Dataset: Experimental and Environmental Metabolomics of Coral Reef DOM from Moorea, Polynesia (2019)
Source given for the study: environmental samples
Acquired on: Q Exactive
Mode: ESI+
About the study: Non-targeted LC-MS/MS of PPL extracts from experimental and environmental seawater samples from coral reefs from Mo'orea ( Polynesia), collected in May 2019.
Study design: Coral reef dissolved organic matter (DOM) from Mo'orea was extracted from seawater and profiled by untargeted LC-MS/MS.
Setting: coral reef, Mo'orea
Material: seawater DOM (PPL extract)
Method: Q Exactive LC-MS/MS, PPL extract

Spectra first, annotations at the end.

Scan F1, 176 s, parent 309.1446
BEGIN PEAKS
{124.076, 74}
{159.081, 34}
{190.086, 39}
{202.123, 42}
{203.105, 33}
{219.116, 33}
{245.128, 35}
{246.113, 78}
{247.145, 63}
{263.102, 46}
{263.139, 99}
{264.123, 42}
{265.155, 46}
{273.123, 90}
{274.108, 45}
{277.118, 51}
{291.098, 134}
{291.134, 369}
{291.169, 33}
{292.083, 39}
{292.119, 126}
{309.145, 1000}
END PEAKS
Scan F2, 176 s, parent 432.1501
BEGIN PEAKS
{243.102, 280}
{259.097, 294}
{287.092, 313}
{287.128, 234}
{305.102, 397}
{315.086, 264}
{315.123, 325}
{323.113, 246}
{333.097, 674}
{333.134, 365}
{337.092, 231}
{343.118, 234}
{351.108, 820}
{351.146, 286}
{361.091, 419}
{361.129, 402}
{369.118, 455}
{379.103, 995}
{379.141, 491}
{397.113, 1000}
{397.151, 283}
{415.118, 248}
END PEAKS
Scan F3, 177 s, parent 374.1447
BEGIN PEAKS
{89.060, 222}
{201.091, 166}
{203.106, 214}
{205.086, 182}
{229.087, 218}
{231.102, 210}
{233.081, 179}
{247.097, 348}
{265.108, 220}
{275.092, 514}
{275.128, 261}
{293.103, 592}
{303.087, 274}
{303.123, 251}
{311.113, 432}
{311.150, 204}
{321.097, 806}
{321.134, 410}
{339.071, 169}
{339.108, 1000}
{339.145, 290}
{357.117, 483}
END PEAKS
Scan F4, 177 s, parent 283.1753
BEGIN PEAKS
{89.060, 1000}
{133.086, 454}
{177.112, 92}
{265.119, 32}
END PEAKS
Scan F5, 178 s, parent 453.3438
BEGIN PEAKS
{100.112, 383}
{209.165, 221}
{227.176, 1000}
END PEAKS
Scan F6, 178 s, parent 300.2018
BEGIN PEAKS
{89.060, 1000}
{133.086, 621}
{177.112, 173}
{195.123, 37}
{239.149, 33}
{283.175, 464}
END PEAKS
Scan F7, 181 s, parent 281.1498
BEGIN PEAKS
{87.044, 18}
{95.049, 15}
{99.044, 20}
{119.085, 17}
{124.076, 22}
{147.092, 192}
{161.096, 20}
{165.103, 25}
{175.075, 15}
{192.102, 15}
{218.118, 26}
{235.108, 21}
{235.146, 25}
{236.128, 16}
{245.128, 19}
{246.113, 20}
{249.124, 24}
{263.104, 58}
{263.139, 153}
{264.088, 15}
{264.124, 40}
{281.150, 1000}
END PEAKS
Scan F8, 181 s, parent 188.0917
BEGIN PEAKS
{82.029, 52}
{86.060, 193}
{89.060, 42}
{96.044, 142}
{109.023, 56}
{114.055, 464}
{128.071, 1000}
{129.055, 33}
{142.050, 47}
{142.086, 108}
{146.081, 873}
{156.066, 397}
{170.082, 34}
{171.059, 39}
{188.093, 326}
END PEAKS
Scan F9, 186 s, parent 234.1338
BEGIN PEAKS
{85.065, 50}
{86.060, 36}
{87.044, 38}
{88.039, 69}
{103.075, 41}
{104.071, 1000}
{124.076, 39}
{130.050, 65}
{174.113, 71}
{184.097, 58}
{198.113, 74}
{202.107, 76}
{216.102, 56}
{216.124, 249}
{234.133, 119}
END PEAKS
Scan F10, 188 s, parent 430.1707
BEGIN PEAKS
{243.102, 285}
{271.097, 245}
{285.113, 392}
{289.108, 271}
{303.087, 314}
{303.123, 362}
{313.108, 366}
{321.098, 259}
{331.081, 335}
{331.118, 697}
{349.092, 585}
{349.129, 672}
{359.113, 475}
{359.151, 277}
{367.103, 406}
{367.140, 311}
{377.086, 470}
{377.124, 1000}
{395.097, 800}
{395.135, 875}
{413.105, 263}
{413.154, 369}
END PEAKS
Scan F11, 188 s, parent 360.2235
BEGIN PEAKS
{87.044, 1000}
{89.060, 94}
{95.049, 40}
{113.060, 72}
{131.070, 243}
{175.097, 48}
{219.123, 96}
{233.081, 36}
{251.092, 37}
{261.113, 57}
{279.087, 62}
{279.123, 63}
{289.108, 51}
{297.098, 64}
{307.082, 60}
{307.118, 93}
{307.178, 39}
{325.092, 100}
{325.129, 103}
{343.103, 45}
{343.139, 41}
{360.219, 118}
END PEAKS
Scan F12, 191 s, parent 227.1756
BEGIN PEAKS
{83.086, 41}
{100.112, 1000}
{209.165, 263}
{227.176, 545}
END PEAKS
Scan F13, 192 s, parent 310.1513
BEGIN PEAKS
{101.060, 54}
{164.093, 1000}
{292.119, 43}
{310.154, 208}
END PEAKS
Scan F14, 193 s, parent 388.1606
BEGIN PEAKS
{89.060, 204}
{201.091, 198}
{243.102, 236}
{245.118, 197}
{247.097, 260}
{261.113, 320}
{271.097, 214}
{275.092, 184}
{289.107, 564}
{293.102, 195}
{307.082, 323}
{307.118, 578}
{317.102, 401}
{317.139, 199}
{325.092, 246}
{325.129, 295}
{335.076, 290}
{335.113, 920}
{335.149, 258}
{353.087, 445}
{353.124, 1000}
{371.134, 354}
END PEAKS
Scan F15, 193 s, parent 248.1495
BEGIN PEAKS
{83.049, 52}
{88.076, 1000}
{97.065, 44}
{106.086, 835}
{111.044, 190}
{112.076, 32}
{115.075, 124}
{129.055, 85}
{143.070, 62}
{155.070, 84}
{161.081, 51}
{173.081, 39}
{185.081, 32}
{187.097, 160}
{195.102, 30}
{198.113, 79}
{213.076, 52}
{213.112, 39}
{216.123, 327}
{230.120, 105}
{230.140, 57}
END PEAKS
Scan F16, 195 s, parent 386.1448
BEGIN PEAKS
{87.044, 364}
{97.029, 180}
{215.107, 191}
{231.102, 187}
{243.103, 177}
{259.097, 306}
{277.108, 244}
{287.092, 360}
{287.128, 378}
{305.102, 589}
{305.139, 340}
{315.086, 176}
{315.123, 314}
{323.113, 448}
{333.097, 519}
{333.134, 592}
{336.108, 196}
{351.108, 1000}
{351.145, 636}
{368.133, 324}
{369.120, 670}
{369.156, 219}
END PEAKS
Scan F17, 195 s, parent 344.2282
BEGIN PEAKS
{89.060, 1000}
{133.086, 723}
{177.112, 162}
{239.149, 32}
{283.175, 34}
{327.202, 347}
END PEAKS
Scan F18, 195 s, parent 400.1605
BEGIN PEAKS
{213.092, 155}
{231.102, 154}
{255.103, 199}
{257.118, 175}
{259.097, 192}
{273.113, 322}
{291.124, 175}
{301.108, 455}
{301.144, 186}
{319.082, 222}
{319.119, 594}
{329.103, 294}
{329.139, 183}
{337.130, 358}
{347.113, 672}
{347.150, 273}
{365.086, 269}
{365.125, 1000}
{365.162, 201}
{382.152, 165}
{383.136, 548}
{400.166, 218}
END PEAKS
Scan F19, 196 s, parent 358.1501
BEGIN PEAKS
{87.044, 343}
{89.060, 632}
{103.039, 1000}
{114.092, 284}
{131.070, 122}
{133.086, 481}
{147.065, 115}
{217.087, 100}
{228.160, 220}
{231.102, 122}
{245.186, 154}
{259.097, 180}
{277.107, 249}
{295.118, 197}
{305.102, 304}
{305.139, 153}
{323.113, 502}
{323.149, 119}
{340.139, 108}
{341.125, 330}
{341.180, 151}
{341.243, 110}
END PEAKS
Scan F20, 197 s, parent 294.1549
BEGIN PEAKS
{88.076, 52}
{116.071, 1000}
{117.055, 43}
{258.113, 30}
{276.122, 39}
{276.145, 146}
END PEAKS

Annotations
F1 (309.1446): Ion formula C15H21N2O5+; adduct and structure open. Confidence 0.99.
Peak formulas, by exact mass: 309.145 precursor | 292.119 C15H18NO5+ | 291.134 C15H19N2O4+ | 277.118 C14H17N2O4+ | 274.108 C15H16NO4+ | 273.123 C15H17N2O3+ | 265.155 C14H21N2O3+ | 264.123 C14H18NO4+ | 263.139 C14H19N2O3+ | 263.102 C13H15N2O4+ | 247.145 C14H19N2O2+ | 246.113 C14H16NO3+ | 245.128 C14H17N2O2+ | 202.123 C13H16NO+ | 190.086 C11H12NO2+ | 159.081 C11H11O+ | 124.076 C7H10NO+
F2 (432.1501): Ion C18H26NO11+, likely [M+NH4]+ of C18H22O11; structure open.
Peak formulas, by exact mass: 397.113 C18H21O10+ | 379.103 C18H19O9+ | 369.118 C17H21O9+ | 361.091 C18H17O8+ | 351.108 C17H19O8+ | 337.092 C16H17O8+ | 333.097 C17H17O7+ | 323.113 C16H19O7+ | 315.086 C17H15O6+ | 305.102 C16H17O6+ | 287.128 C17H19O4+ | 287.092 C16H15O5+ | 259.097 C15H15O4+ | 243.102 C15H15O3+
F3 (374.1447): Ion C16H24NO9+, likely [M+NH4]+ of C16H20O9; structure open.
Peak formulas, by exact mass: 339.108 C16H19O8+ | 321.097 C16H17O7+ | 311.113 C15H19O7+ | 303.087 C16H15O6+ | 293.103 C15H17O6+ | 275.092 C15H15O5+ | 265.108 C14H17O5+ | 247.097 C14H15O4+ | 233.081 C13H13O4+ | 231.102 C14H15O3+ | 229.087 C14H13O3+ | 205.086 C12H13O3+ | 203.106 C13H15O2+ | 201.091 C13H13O2+ | 89.060 C4H9O2+
F4 (283.1753): Neutral formula C12H26O7 ([M+H]+); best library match Hexaethylene glycol, SMILES OCCOCCOCCOCCOCCOCCO. Belongs to Organic oxygen compounds / Organooxygen compounds. Co-elutes with F6, which gives this ion as a fragment: possibly formed in the source.
Peak formulas, by exact mass: 177.112 C8H17O4+ (piece *CCOCCOCCOCCO) | 133.086 C6H13O3+ (piece *CCOCCOCCO) | 89.060 C4H9O2+ (piece *CCOCCO)
F5 (453.3438): Ion formula C24H45N4O4+; adduct and structure open. Confidence 0.91.
Peak formulas, by exact mass: 227.176 C12H23N2O2+ | 209.165 C12H21N2O+ | 100.112 C6H14N+
F6 (300.2018): Hexaethylene glycol, OCCOCCOCCOCCOCCOCCO; C12H26O7, [M+NH4]+. No standard was run. Class: Organooxygen compounds. Confidence 0.95.
Possible structures for C12H26O7 [M+NH4]+ (probability): Hexaethylene glycol, OCCOCCOCCOCCOCCOCCO: 95% | not listed: 5%
Peak formulas, by exact mass: 283.175 C12H27O7+ | 133.086 C6H13O3+ (piece *CCOCCOCCO) | 89.060 C4H9O2+ (piece *CCOCCO)
F7 (281.1498): Ion formula C14H21N2O4+; adduct and structure open.
Peak formulas, by exact mass: 281.150 precursor | 264.124 C14H18NO4+ | 263.139 C14H19N2O3+ | 249.124 C13H17N2O3+ | 246.113 C14H16NO3+ | 245.128 C14H17N2O2+ | 236.128 C13H18NO3+ | 235.108 C12H15N2O3+ | 218.118 C13H16NO2+ | 192.102 C11H14NO2+ | 175.075 C11H11O2+ | 165.103 C9H13N2O+ | 161.096 C11H13O+ | 147.092 C9H11N2+ | 124.076 C7H10NO+ | 119.085 C9H11+ | 99.044 C5H7O2+ | 95.049 C6H7O+ | 87.044 C4H7O2+
F8 (188.0917): Ion C8H14NO4+, likely [M+H]+ of C8H13NO4; structure open.
Possible structures for C8H13NO4 [M+H]+ (probability): methyl (2S,4R)-1-acetyl-4-hydroxypyrrolidine-2-carboxylate, COC(=O)C1CC(O)CN1C(C)=O: 9% | methyl (Z)-2-acetamido-4-methoxybut-2-enoate, COCC=C(NC(C)=O)C(=O)OC: 6% | not listed: 85%
Peak formulas, by exact mass: 188.093 precursor | 156.066 C7H10NO3+ | 146.081 C6H12NO3+ | 142.086 C7H12NO2+ | 142.050 C6H8NO3+ | 128.071 C6H10NO2+ | 114.055 C5H8NO2+ | 96.044 C5H6NO+ | 89.060 C4H9O2+ | 86.060 C4H8NO+ | 82.029 C4H4NO+
F9 (234.1338): Ion formula C10H20NO5+; adduct and structure open.
Peak formulas, by exact mass: 234.133 precursor | 216.124 C10H18NO4+ | 202.107 C9H16NO4+ | 198.113 C10H16NO3+ | 184.097 C9H14NO3+ | 174.113 C8H16NO3+ | 130.050 C5H8NO3+ | 104.071 C4H10NO2+ | 103.075 C5H11O2+ | 88.039 C3H6NO2+ | 85.065 C5H9O+
F10 (430.1707): Ion C19H28NO10+, likely [M+NH4]+ of C19H24O10; structure open. Confidence 0.99.
Peak formulas, by exact mass: 395.135 C19H23O9+ | 377.124 C19H21O8+ | 367.140 C18H23O8+ | 367.103 C17H19O9+ | 359.113 C19H19O7+ | 349.129 C18H21O7+ | 349.092 C17H17O8+ | 331.118 C18H19O6+ | 331.081 C17H15O7+ | 321.098 C16H17O7+ | 313.108 C18H17O5+ | 303.123 C17H19O5+ | 303.087 C16H15O6+ | 289.108 C16H17O5+ | 285.113 C17H17O4+ | 271.097 C16H15O4+
F11 (360.2235): Ion formula C14H34NO9+; adduct and structure open. This ion alone may not settle the call.
Peak formulas, by exact mass: 175.097 C8H15O4+ | 131.070 C6H11O3+ | 113.060 C6H9O2+ | 95.049 C6H7O+ | 89.060 C4H9O2+ | 87.044 C4H7O2+
F12 (227.1756): Ion formula C12H23N2O2+; adduct and structure open. Confidence 1.00.
Peak formulas, by exact mass: 227.176 precursor | 209.165 C12H21N2O+ | 100.112 C6H14N+ | 83.086 C6H11+
F13 (310.1513): Ion formula C13H20N5O4+; adduct and structure open.
Peak formulas, by exact mass: 310.154 precursor | 164.093 C7H10N5+ | 101.060 C5H9O2+
F14 (388.1606): Ion C17H26NO9+, likely [M+NH4]+ of C17H22O9; structure open.
Peak formulas, by exact mass: 371.134 C17H23O9+ | 353.124 C17H21O8+ | 335.113 C17H19O7+ | 325.129 C16H21O7+ | 325.092 C15H17O8+ | 317.102 C17H17O6+ | 307.118 C16H19O6+ | 307.082 C15H15O7+ | 293.102 C15H17O6+ | 289.107 C16H17O5+ | 275.092 C15H15O5+ | 271.097 C16H15O4+ | 261.113 C15H17O4+ | 247.097 C14H15O4+ | 245.118 C15H17O3+ | 243.102 C15H15O3+ | 201.091 C13H13O2+ | 89.060 C4H9O2+
F15 (248.1495): Ion formula C11H22NO5+; adduct and structure open. Confidence 1.00.
Peak formulas, by exact mass: 216.123 C10H18NO4+ | 198.113 C10H16NO3+ | 187.097 C9H15O4+ | 161.081 C7H13O4+ | 155.070 C8H11O3+ | 143.070 C7H11O3+ | 129.055 C6H9O3+ | 115.075 C6H11O2+ | 111.044 C6H7O2+ | 106.086 C4H12NO2+ | 97.065 C6H9O+ | 88.076 C4H10NO+ | 83.049 C5H7O+
F16 (386.1448): Ion C17H24NO9+, likely [M+NH4]+ of C17H20O9; structure open.
Peak formulas, by exact mass: 369.120 C17H21O9+ | 351.108 C17H19O8+ | 336.108 C16H18NO7+ | 333.097 C17H17O7+ | 323.113 C16H19O7+ | 315.086 C17H15O6+ | 305.102 C16H17O6+ | 287.092 C16H15O5+ | 277.108 C15H17O5+ | 259.097 C15H15O4+ | 231.102 C14H15O3+ | 215.107 C14H15O2+ | 97.029 C5H5O2+ | 87.044 C4H7O2+
F17 (344.2282): heptaethylene glycol, OCCOCCOCCOCCOCCOCCOCCO; C14H30O8, [M+NH4]+. No standard was run. Class: Organooxygen compounds.
Possible structures for C14H30O8 [M+NH4]+ (probability): heptaethylene glycol, OCCOCCOCCOCCOCCOCCOCCO: 96% | not listed: 4%
Peak formulas, by exact mass: 327.202 C14H31O8+ | 177.112 C8H17O4+ (piece *CCOCCOCCOCCO) | 133.086 C6H13O3+ (piece *CCOCCOCCO) | 89.060 C4H9O2+ (piece *CCOCCO)
F18 (400.1605): Ion C18H26NO9+, likely [M+NH4]+ of C18H22O9; structure open.
Peak formulas, by exact mass: 365.125 C18H21O8+ | 347.113 C18H19O7+ | 329.103 C18H17O6+ | 319.119 C17H19O6+ | 319.082 C16H15O7+ | 301.108 C17H17O5+ | 291.124 C16H19O5+ | 273.113 C16H17O4+ | 259.097 C15H15O4+ | 257.118 C16H17O3+ | 255.103 C16H15O3+ | 231.102 C14H15O3+ | 213.092 C14H13O2+
F19 (358.1501): Ion formula C16H24NO8+; adduct and structure open.
Peak formulas, by exact mass: 341.125 C16H21O8+ | 340.139 C16H22NO7+ | 323.113 C16H19O7+ | 305.102 C16H17O6+ | 295.118 C15H19O6+ | 277.107 C15H17O5+ | 259.097 C15H15O4+ | 231.102 C14H15O3+ | 228.160 C12H22NO3+ | 217.087 C13H13O3+ | 147.065 C6H11O4+ | 133.086 C6H13O3+ | 131.070 C6H11O3+ | 103.039 C4H7O3+ | 89.060 C4H9O2+ | 87.044 C4H7O2+
F20 (294.1549): Tentative composition C12H24NO7+.
Peak formulas, by exact mass: 276.145 C12H22NO6+ | 117.055 C5H9O3+ | 116.071 C5H10NO2+ | 88.076 C4H10NO+
